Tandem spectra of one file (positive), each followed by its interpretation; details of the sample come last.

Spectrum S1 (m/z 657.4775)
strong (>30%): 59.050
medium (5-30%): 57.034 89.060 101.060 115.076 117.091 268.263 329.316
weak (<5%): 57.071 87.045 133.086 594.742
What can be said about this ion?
[M+H]+ of C33H68O12: PPG (11), CC(O)COC(C)COC(C)COC(C)COC(C)COC(C)COC(C)COC(C)COC(C)COC(C)COC(C)CO. Class: Organooxygen compounds. Retention 26.6 min.
Fragment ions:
57.034 = C3H5O+
59.050 = C3H7O+
89.060 = C4H9O2+
101.060 = C5H9O2+
115.076 = C6H11O2+
117.091 = C6H13O2+
Chance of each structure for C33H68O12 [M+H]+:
PPG (11), CC(O)COC(C)COC(C)COC(C)COC(C)COC(C)COC(C)COC(C)COC(C)COC(C)COC(C)CO 0.91
other 0.09

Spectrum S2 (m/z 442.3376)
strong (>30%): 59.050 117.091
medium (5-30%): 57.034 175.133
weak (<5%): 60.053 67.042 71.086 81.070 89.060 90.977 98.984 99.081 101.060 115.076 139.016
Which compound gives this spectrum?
[M+NH4]+ of C21H44O8: PPG (7), CC(O)COC(C)COC(C)COC(C)COC(C)COC(C)COC(C)CO, or an isomer much like it. Class: Organooxygen compounds. Retention 26.5 min.
Fragment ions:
57.034 = C3H5O+
59.050 = C3H7O+
89.060 = C4H9O2+
117.091 = C6H13O2+
175.133 = C9H19O3+
Chance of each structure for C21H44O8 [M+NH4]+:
PPG (7), CC(O)COC(C)COC(C)COC(C)COC(C)COC(C)COC(C)CO 0.34
CC(O)COCC(C)OCC(C)OCC(C)OCC(C)OCC(C)OCC(C)O 0.06
other 0.60

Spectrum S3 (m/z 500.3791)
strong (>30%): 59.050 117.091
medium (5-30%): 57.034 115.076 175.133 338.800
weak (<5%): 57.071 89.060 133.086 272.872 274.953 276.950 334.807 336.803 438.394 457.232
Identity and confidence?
[M+NH4]+ of C24H50O9: PPG (8), CC(O)COC(C)COC(C)COC(C)COC(C)COC(C)COC(C)COC(C)CO, or an isomer much like it. Retention 26.6 min.
Fragment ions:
57.034 = C3H5O+
59.050 = C3H7O+
89.060 = C4H9O2+
115.076 = C6H11O2+
117.091 = C6H13O2+
175.133 = C9H19O3+
Chance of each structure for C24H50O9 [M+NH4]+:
PPG (8), CC(O)COC(C)COC(C)COC(C)COC(C)COC(C)COC(C)COC(C)CO 0.36
CC(O)COC(C)COC(C)COC(C)COCC(C)OCC(C)OCC(C)OCC(C)O 0.10
other 0.54

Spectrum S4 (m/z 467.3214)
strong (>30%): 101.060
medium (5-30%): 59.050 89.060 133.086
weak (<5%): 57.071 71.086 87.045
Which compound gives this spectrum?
Ion formula C23H47O9+; adduct and structure open. Retention 26.6 min.
Fragment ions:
59.050 = C3H7O+
89.060 = C4H9O2+
101.060 = C5H9O2+
133.086 = C6H13O3+

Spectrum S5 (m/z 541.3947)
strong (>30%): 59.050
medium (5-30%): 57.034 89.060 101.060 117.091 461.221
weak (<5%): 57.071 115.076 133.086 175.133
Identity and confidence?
[M+H]+ of C27H56O10: PPG (9), CC(O)COC(C)COC(C)COC(C)COC(C)COC(C)COC(C)COC(C)COC(C)CO, or an isomer much like it. Retention 26.6 min.
Fragment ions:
57.034 = C3H5O+
59.050 = C3H7O+
89.060 = C4H9O2+
101.060 = C5H9O2+
117.091 = C6H13O2+
Chance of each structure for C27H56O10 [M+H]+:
PPG (9), CC(O)COC(C)COC(C)COC(C)COC(C)COC(C)COC(C)COC(C)COC(C)CO 0.46
other 0.54

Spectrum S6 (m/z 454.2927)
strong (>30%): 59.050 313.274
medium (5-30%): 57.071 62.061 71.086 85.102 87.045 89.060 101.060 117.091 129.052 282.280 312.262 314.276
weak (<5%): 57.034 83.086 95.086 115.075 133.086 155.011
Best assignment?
[M+H]+ of LPE 16:0, C21H44NO7P (rule-based lipid annotation). The spectrum gives chain length, not branching or attachment site. Retention 26.5 min.
Fragment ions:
57.071 = C4H9+
59.050 = C3H7O+
62.061 = C2H8NO+
71.086 = C5H11+
83.086 = C6H11+
85.102 = C6H13+
87.045 = C4H7O2+
89.060 = C4H9O2+
101.060 = C5H9O2+
115.075 = C6H11O2+
117.091 = C6H13O2+
133.086 = C6H13O3+
282.280 = C18H36NO+ loss of C3H9O6P

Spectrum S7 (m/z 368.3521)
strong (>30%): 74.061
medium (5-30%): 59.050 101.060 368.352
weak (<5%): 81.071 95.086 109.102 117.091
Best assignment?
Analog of Ala-C20:0 (CCCCCCCCCCCCCCCCCCCC(=O)NC(C)C(=O)O); mass difference -15.9949, -O. So [M+H]+ of C23H45NO2. The scaffold is a hypothesis. Retention 26.6 min.
Fragment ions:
74.061 = C3H8NO+
81.071 = C6H9+
95.086 = C7H11+
109.102 = C8H13+
368.352 = C23H46NO2+ precursor

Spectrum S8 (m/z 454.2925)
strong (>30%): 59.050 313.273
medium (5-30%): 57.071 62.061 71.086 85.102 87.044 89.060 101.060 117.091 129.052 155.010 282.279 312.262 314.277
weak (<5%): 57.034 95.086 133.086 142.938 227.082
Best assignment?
LPE 16:0, C21H44NO7P, [M+H]+; lysophosphatidylethanolamine by its class-specific fragments. Retention 26.6 min.
Fragment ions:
57.071 = C4H9+
59.050 = C3H7O+
62.061 = C2H8NO+
71.086 = C5H11+
85.102 = C6H13+
87.044 = C4H7O2+
89.060 = C4H9O2+
101.060 = C5H9O2+
117.091 = C6H13O2+
155.010 = C3H8O5P+

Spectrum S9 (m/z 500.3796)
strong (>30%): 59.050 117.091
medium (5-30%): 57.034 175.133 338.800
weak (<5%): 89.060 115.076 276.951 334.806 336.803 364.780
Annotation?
[M+NH4]+ of C24H50O9: PPG (8), CC(O)COC(C)COC(C)COC(C)COC(C)COC(C)COC(C)COC(C)CO, or an isomer much like it. Retention 26.5 min.
Fragment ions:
57.034 = C3H5O+
59.050 = C3H7O+
89.060 = C4H9O2+
115.076 = C6H11O2+
117.091 = C6H13O2+
175.133 = C9H19O3+
Chance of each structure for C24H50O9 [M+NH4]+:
PPG (8), CC(O)COC(C)COC(C)COC(C)COC(C)COC(C)COC(C)COC(C)CO 0.37
CC(O)COC(C)COC(C)COC(C)COCC(C)OCC(C)OCC(C)OCC(C)O 0.10
other 0.53

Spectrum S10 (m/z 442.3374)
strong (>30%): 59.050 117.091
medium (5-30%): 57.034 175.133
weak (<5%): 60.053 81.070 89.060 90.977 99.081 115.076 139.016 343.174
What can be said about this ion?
[M+NH4]+ of C21H44O8: PPG (7), CC(O)COC(C)COC(C)COC(C)COC(C)COC(C)COC(C)CO, or an isomer much like it. Retention 26.6 min.
Fragment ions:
57.034 = C3H5O+
59.050 = C3H7O+
117.091 = C6H13O2+
175.133 = C9H19O3+
Chance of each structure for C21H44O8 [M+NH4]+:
PPG (7), CC(O)COC(C)COC(C)COC(C)COC(C)COC(C)COC(C)CO 0.34
CC(O)COCC(C)OCC(C)OCC(C)OCC(C)OCC(C)OCC(C)O 0.06
other 0.60

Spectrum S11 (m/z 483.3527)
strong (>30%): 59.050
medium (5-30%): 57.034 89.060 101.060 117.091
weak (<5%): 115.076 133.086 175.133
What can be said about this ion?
[M+H]+, C24H50O9, CC(O)COC(C)COC(C)COC(C)COC(C)COC(C)COC(C)COC(C)CO, PPG (8) [level 2]. Retention 26.4 min.
Fragment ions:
57.034 = C3H5O+
59.050 = C3H7O+
115.076 = C6H11O2+
117.091 = C6H13O2+
175.133 = C9H19O3+

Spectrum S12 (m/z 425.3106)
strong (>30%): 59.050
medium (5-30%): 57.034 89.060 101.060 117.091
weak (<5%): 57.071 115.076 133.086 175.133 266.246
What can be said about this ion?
[M+H]+ of PPG (7) (C21H44O8); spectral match. CC(O)COC(C)COC(C)COC(C)COC(C)COC(C)COC(C)CO. Retention 26.6 min.
Fragment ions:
57.034 = C3H5O+
59.050 = C3H7O+
89.060 = C4H9O2+
115.076 = C6H11O2+
117.091 = C6H13O2+
175.133 = C9H19O3+

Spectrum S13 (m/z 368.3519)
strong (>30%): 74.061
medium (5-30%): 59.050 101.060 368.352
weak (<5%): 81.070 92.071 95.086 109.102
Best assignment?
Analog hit: Ala-C20:0 | CCCCCCCCCCCCCCCCCCCC(=O)NC(C)C(=O)O | [M+H]+ | delta -15.9949 | -O. So [M+H]+ of C23H45NO2. The scaffold is a hypothesis. Retention 26.5 min.
Fragment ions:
74.061 = C3H8NO+
81.070 = C6H9+
95.086 = C7H11+
109.102 = C8H13+
368.352 = C23H46NO2+ precursor

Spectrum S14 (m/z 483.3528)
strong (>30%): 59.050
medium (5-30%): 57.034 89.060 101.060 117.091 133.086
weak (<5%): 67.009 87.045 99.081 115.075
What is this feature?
[M+H]+ of C24H50O9: PPG (8), CC(O)COC(C)COC(C)COC(C)COC(C)COC(C)COC(C)COC(C)CO, or an isomer much like it. Retention 26.5 min.
Fragment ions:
57.034 = C3H5O+
59.050 = C3H7O+
89.060 = C4H9O2+
101.060 = C5H9O2+
117.091 = C6H13O2+
133.086 = C6H13O3+
Chance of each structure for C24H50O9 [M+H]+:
PPG (8), CC(O)COC(C)COC(C)COC(C)COC(C)COC(C)COC(C)COC(C)CO 0.44
other 0.56

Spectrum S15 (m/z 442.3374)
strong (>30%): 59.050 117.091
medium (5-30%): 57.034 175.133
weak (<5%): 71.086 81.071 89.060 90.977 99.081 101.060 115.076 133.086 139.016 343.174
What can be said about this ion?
[M+NH4]+ of C21H44O8: PPG (7), CC(O)COC(C)COC(C)COC(C)COC(C)COC(C)COC(C)CO, or an isomer much like it. Retention 26.7 min.
Fragment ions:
57.034 = C3H5O+
59.050 = C3H7O+
117.091 = C6H13O2+
175.133 = C9H19O3+
Chance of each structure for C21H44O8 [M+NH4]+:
PPG (7), CC(O)COC(C)COC(C)COC(C)COC(C)COC(C)COC(C)CO 0.34
CC(O)COCC(C)OCC(C)OCC(C)OCC(C)OCC(C)OCC(C)O 0.06
other 0.60

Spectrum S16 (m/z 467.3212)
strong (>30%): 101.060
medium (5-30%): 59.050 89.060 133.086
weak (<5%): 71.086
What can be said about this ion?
Ion formula C23H47O9+; adduct and structure open. Retention 26.5 min.
Fragment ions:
59.050 = C3H7O+
89.060 = C4H9O2+
101.060 = C5H9O2+
133.086 = C6H13O3+

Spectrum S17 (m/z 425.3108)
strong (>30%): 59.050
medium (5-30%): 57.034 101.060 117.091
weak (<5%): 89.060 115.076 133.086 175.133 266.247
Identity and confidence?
Neutral formula C21H44O8 ([M+H]+); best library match PPG (7), SMILES CC(O)COC(C)COC(C)COC(C)COC(C)COC(C)COC(C)CO. No standard was run, so an isomer is possible. Retention 26.7 min.
Fragment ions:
57.034 = C3H5O+
59.050 = C3H7O+
89.060 = C4H9O2+
115.076 = C6H11O2+
117.091 = C6H13O2+
175.133 = C9H19O3+

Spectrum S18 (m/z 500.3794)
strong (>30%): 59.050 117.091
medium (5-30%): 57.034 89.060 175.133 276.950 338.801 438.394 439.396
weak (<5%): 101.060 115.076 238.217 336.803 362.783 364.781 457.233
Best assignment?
[M+NH4]+ of C24H50O9: PPG (8), CC(O)COC(C)COC(C)COC(C)COC(C)COC(C)COC(C)COC(C)CO, or an isomer much like it. Class: Organooxygen compounds. Retention 26.7 min.
Fragment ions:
57.034 = C3H5O+
59.050 = C3H7O+
89.060 = C4H9O2+
115.076 = C6H11O2+
117.091 = C6H13O2+
175.133 = C9H19O3+
238.217 = C15H28NO+
Chance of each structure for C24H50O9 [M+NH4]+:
PPG (8), CC(O)COC(C)COC(C)COC(C)COC(C)COC(C)COC(C)COC(C)CO 0.36
CC(O)COC(C)COC(C)COC(C)COCC(C)OCC(C)OCC(C)OCC(C)O 0.10
other 0.54

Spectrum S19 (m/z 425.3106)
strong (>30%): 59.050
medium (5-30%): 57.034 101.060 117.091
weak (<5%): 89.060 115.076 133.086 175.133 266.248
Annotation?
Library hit: PPG (7); C21H44O8; [M+H]+; CC(O)COC(C)COC(C)COC(C)COC(C)COC(C)COC(C)CO. Retention 26.5 min.
Fragment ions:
57.034 = C3H5O+
59.050 = C3H7O+
89.060 = C4H9O2+
115.076 = C6H11O2+
117.091 = C6H13O2+
175.133 = C9H19O3+

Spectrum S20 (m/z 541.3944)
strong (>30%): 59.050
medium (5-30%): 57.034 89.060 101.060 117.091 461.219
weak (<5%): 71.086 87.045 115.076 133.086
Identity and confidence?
[M+H]+ of C27H56O10: PPG (9), CC(O)COC(C)COC(C)COC(C)COC(C)COC(C)COC(C)COC(C)COC(C)CO, or an isomer much like it. Retention 26.5 min.
Fragment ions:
57.034 = C3H5O+
59.050 = C3H7O+
89.060 = C4H9O2+
101.060 = C5H9O2+
115.076 = C6H11O2+
117.091 = C6H13O2+
Chance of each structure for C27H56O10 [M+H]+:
PPG (9), CC(O)COC(C)COC(C)COC(C)COC(C)COC(C)COC(C)COC(C)COC(C)CO 0.46
other 0.54

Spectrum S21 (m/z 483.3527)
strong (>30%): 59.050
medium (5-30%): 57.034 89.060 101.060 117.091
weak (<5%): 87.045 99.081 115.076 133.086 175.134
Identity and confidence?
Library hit: PPG (8); C24H50O9; [M+H]+; CC(O)COC(C)COC(C)COC(C)COC(C)COC(C)COC(C)COC(C)CO. Retention 26.6 min.
Fragment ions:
57.034 = C3H5O+
59.050 = C3H7O+
99.081 = C6H11O+
115.076 = C6H11O2+
117.091 = C6H13O2+
175.134 = C9H19O3+

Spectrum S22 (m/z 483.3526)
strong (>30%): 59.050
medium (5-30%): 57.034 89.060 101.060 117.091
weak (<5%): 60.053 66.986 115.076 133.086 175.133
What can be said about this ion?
Neutral formula C24H50O9 ([M+H]+); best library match PPG (8), SMILES CC(O)COC(C)COC(C)COC(C)COC(C)COC(C)COC(C)COC(C)CO. Retention 26.7 min.
Fragment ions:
57.034 = C3H5O+
59.050 = C3H7O+
115.076 = C6H11O2+
117.091 = C6H13O2+
175.133 = C9H19O3+

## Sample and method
Organism: Bathymodiolus brooksi
Acquired on: Q Exactive
Preparation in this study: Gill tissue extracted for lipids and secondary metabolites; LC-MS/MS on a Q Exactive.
Material: gill tissue
Dataset: Bathymodiolus comp
